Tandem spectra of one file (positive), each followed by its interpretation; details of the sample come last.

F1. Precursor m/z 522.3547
strong (>30%): 184.0731
medium (5-30%): 522.3528 [precursor] 504.3444 [C26H51NO6P+ (H2O lost)] 339.2892 [C21H39O3+ (C5H14NO4P lost)] 185.0768 124.9990 [C2H6O4P+] 104.1068 [C5H14NO+]
-> [M+H]+ of LPC 18:1, C26H52NO7P (rule-based lipid annotation). The chain is known only by its carbons and double bonds. Retention 431 s.

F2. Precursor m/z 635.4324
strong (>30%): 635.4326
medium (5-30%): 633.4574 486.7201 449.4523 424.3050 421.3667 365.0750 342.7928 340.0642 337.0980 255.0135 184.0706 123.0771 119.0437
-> Unknown. Retention 440 s.

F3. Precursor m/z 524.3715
strong (>30%): 184.0735
medium (5-30%): 524.3702 [precursor] 341.3049 [C21H41O3+ (C5H14NO4P lost)] 258.1107 185.0755 124.9992 [C2H6O4P+] 104.1067 [C5H14NO+]
weak (<5%): 506.3598 [C26H53NO6P+ (H2O lost)] 342.3092
-> lysophosphatidylcholine; LPC 18:0; C26H54NO7P; [M+H]+. Branching and the place of the chain on the backbone are not determined. Retention 464 s.

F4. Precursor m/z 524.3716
strong (>30%): 184.0737
medium (5-30%): 524.3694 [precursor] 506.3596 [C26H53NO6P+ (H2O lost)] 341.3044 [C21H41O3+ (C5H14NO4P lost)] 185.0765 124.9999 [C2H6O4P+] 104.1069 [C5H14NO+]
-> [M+H]+ of LPC 18:0, C26H54NO7P (rule-based lipid annotation). Retention 465 s.

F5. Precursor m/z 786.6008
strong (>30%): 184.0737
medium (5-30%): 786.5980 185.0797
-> Lipid: PC 36:2 (C44H84NO8P, [M+H]+). Retention 473 s.

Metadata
Organism or sample type: Homo sapiens
Mass spectrometer: maXis
Preparation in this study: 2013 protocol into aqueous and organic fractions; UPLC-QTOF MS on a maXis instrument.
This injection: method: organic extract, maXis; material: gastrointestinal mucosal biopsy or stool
Data set: Human dataset
